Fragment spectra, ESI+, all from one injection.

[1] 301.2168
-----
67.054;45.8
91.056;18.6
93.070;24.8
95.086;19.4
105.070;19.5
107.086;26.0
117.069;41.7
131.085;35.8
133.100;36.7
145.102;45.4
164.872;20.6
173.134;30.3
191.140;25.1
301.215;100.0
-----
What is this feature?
Composition C20H29O2+; not identified further. (p = 1.00).
Annotated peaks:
- 67.054: C5H7+
- 93.070: C7H9+
- 105.070: C8H9+ (loss of C12H20O2)
- 107.086: C8H11+ (loss of C12H18O2)
- 117.069: C9H9+ (loss of C11H20O2)
- 131.085: C10H11+ (loss of C10H18O2)
- 133.100: C10H13+ (loss of C10H16O2)
- 145.102: C11H13+ (loss of C9H16O2)
- 301.215: C20H29O2+ (precursor)

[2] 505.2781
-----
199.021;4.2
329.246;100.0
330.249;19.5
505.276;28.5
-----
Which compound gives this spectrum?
Ion C26H42NaO8+, likely [M+Na]+ of C26H42O8; structure open. (p = 0.90).
Annotated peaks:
- 199.021: C6H8NaO6+
- 329.246: C20H34NaO2+ (loss of C6H8O6)
- 505.276: C26H42NaO8+ (precursor)

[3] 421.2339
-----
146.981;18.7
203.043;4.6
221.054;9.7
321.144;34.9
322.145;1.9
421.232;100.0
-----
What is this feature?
[M+Na]+, C18H39O7P, CCCCOCCOP(=O)(OCCOCCCC)OCCOCCCC, Tri(butoxyethyl)phosphate [level 2]. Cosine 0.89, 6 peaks.
Annotated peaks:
- 146.981: C2H5NaO4P+
- 221.054: C6H15NaO5P+
- 321.144: C12H27NaO6P+ (loss of C6H12O)
- 421.232: C18H39NaO7P+ (precursor)

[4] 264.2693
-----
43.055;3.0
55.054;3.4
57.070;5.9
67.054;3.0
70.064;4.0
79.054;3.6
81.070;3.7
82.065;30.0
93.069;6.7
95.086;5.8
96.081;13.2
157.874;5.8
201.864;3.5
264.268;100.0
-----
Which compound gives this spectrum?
Composition C18H34N+; not identified further. (p = 0.96).
Annotated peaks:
- 43.055: C3H7+
- 55.054: C4H7+
- 57.070: C4H9+
- 67.054: C5H7+ (loss of C13H27N)
- 70.064: C4H8N+ (loss of C14H26)
- 79.054: C6H7+ (loss of C12H27N)
- 81.070: C6H9+ (loss of C12H25N)
- 82.065: C5H8N+ (loss of C13H26)
- 95.086: C7H11+ (loss of C11H23N)
- 96.081: C6H10N+ (loss of C12H24)
- 264.268: C18H34N+ (precursor)

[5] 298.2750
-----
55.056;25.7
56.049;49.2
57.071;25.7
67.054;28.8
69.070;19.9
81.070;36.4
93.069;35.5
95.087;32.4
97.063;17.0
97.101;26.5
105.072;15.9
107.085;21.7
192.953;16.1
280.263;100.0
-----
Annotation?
Composition C18H36NO2+; not identified further. (p = 0.99).
Annotated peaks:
- 56.049: C3H6N+
- 67.054: C5H7+
- 69.070: C5H9+
- 81.070: C6H9+
- 93.069: C7H9+
- 97.101: C7H13+
- 107.085: C8H11+ (loss of C10H25NO2)
- 280.263: C18H34NO+ (loss of H2O)

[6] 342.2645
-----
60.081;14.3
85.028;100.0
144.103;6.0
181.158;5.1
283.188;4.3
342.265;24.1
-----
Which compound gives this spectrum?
Composition C19H36NO4+; not identified further. Likely class: Fatty Acyls. (p = 1.00).
Annotated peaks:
- 60.081: C3H10N+
- 85.028: C4H5O2+
- 144.103: C7H14NO2+ (loss of C12H22O2)
- 181.158: C12H21O+ (loss of C7H15NO3)
- 342.265: C19H36NO4+ (precursor)

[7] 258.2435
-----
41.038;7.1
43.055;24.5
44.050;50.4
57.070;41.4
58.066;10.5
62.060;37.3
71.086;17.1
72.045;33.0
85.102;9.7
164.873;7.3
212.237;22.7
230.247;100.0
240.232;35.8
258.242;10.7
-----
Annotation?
Ion C15H32NO2+, likely [M+H]+ of C15H31NO2; structure open. (p = 0.98).
Candidates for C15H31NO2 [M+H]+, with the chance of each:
- CCCCCCCCCCCCN(C=O)CCO (in silico): 12%
- not listed: 88%
Annotated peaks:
- 41.038: C3H5+
- 43.055: C3H7+
- 44.050: C2H6N+
- 57.070: C4H9+
- 58.066: C3H8N+
- 62.060: C2H8NO+ (loss of C13H24O)
- 71.086: C5H11+ (loss of C10H21NO2)
- 72.045: C3H6NO+ (loss of C12H26O)
- 85.102: C6H13+ (loss of C9H19NO2)
- 212.237: C14H30N+ (loss of CH2O2)
- 230.247: C14H32NO+ (loss of CO)
- 240.232: C15H30NO+ (loss of H2O)
- 258.242: C15H32NO2+ (precursor)

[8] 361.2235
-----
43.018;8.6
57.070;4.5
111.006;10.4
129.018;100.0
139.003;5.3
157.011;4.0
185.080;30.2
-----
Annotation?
Level 2: Tributyl citrate | C18H32O7 | [M+H]+ | CCCCOC(=O)CC(O)(CC(=O)OCCCC)C(=O)OCCCC. Class: Organic acids and derivatives / Carboxylic acids and derivatives.
Annotated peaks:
- 43.018: C2H3O+
- 57.070: C4H9+ from *CCCC
- 129.018: C5H5O4+
- 185.080: C9H13O4+ (loss of C9H20O3)

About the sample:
Sample origin: Homo sapiens
MS platform: 6545 Q-TOF LC/MS
Study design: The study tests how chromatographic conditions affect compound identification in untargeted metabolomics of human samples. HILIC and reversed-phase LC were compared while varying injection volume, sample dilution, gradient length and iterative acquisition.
Sample metadata: dose: 05 uL injection
Study: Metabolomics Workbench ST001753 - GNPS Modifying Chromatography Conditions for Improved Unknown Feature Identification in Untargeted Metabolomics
